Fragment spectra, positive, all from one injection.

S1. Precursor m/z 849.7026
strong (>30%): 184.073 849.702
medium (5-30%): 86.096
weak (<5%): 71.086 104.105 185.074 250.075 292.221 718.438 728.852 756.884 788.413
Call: Ion formula C47H98N2O8P+; adduct and structure open. Elutes at 9.6 min.
Peak assignments: 849.702 C47H98N2O8P+ (precursor); 184.073 C5H15NO4P+; 86.096 C5H12N+

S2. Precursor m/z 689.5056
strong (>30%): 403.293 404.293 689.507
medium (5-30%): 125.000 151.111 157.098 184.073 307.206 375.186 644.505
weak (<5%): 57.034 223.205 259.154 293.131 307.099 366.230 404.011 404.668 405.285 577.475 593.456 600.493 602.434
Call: Unknown. Elutes at 9.6 min.

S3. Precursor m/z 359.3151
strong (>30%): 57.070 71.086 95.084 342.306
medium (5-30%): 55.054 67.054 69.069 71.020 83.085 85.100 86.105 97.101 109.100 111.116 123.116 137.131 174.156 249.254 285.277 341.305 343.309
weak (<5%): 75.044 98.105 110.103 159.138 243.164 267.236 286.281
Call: Lipid MG 18:0 (C21H42O4, [M+H]+), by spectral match. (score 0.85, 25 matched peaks). Elutes at 9.8 min.
Peak assignments: 341.305 C21H41O3+ loss of H2O; 285.277 C18H37O2+ loss of C3H6O2; 123.116 C9H15+; 97.101 C7H13+; 83.085 C6H11+; 75.044 C3H7O2+; 71.086 C5H11+; 69.069 C5H9+; 67.054 C5H7+; 57.070 C4H9+; 55.054 C4H7+

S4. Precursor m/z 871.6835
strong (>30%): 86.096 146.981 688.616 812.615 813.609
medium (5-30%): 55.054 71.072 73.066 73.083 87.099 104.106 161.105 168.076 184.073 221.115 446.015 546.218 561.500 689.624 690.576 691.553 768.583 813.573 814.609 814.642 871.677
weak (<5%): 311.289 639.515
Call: Ion formula C47H97N2NaO8P+; adduct and structure open. Class: Glycerophospholipids. This ion alone may not settle the call. Elutes at 10.0 min.
Peak assignments: 871.677 C47H97N2NaO8P+ (precursor); 813.609 C43H87N2NaO8P+ loss of C4H10; 812.615 C44H88NNaO8P+ loss of C3H9N; 768.583 C42H84NNaO7P+ loss of C5H13NO; 561.500 C33H70O4P+; 146.981 C2H5NaO4P+; 104.106 C5H14NO+; 86.096 C5H12N+; 73.066 C4H9O+; 55.054 C4H7+

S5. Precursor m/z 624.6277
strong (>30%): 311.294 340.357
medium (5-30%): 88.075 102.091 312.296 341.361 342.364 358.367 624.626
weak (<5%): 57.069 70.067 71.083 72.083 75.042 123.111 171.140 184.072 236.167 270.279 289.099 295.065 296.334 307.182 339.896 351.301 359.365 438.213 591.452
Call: C40H82NO3+; most likely C40H81NO3 as [M+H]+. No structure assigned. Class: Fatty Acyls. Elutes at 10.2 min.
Peak assignments: 624.626 C40H82NO3+ (precursor); 358.367 C22H48NO2+; 340.357 C22H46NO+; 311.294 C20H39O2+; 102.091 C5H12NO+; 88.075 C4H10NO+
Chance of each structure for C40H81NO3 [M+H]+: 2-[2-hydroxyethyl(octadecyl)amino]ethyl octadecanoate, CCCCCCCCCCCCCCCCCCN(CCO)CCOC(=O)CCCCCCCCCCCCCCCCC, p=0.55; something else, p=0.45

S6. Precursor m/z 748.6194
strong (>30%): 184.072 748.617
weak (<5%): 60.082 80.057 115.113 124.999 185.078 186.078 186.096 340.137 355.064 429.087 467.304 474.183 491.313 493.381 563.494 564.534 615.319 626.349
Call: Level 3: PC O-34:0 | C42H86NO7P | [M+H]+. Sum composition; the individual chains are not resolved. Elutes at 10.3 min.
Peak assignments: 748.617 C42H87NO7P+ (precursor); 184.072 C5H15NO4P+

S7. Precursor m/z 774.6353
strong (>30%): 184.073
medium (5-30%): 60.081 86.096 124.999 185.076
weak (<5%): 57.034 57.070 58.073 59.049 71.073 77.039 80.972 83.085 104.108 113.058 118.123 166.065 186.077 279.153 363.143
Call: [M+H]+ of PC O-36:1, C44H88NO7P (rule-based lipid annotation). Elutes at 10.5 min.
Peak assignments: 184.073 C5H15NO4P+; 124.999 C2H6O4P+; 86.096 C5H12N+; 60.081 C3H10N+

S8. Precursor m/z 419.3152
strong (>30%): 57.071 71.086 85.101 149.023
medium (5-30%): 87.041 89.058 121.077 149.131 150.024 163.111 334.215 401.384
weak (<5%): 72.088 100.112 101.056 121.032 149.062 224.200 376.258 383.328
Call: C26H42O4, seen as [M+H]+. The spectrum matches Diisononyl phthalate, CC(C)CCCCCCOC(=O)c1ccccc1C(=O)OCCCCCCC(C)C (MSI level 2). Isomers are not excluded. (Benzenoids / Benzene and substituted derivatives). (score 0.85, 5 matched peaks). Elutes at 10.6 min.
Peak assignments: 149.023 C8H5O3+; 85.101 C6H13+; 71.086 C5H11+; 57.071 C4H9+

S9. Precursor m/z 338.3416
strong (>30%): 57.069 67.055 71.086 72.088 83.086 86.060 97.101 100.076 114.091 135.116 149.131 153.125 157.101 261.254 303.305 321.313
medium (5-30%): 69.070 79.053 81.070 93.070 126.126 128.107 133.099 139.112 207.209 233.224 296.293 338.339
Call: C22H44NO+; most likely C22H43NO as [M+H]+. No structure assigned. Elutes at 10.7 min.
Peak assignments: 338.339 C22H44NO+ (precursor); 321.313 C22H41O+ loss of NH3; 303.305 C22H39+ loss of H2O + NH3; 296.293 C19H38NO+ loss of C3H6; 139.112 C9H15O+ loss of C13H29N; 135.116 C10H15+; 128.107 C7H14NO+; 114.091 C6H12NO+; 100.076 C5H10NO+; 97.101 C7H13+; 93.070 C7H9+; 86.060 C4H8NO+; 83.086 C6H11+; 81.070 C6H9+; 71.086 C5H11+; 69.070 C5H9+; 67.055 C5H7+; 57.069 C4H9+

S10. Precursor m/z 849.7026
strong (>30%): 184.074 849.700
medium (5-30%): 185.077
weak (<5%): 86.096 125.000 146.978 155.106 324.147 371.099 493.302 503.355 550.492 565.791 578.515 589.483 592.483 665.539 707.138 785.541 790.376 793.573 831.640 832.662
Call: Ion formula C47H98N2O8P+; adduct and structure open. Class: Glycerophospholipids. Elutes at 11.5 min.
Peak assignments: 849.700 C47H98N2O8P+ (precursor); 184.074 C5H15NO4P+; 86.096 C5H12N+

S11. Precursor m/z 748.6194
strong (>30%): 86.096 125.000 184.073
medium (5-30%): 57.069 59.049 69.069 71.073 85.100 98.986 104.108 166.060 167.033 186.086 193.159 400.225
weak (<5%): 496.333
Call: [M+H]+ of PC O-34:0, C42H86NO7P (rule-based lipid annotation). Elutes at 11.7 min.
Peak assignments: 193.159 C13H21O+; 184.073 C5H15NO4P+; 167.033 C8H7O4+; 125.000 C2H6O4P+; 104.108 C5H14NO+; 86.096 C5H12N+; 69.069 C5H9+; 59.049 C3H7O+; 57.069 C4H9+

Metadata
Source: Tolypocladium inflatum
Acquired on: 6545 Q-TOF LC/MS
Preparation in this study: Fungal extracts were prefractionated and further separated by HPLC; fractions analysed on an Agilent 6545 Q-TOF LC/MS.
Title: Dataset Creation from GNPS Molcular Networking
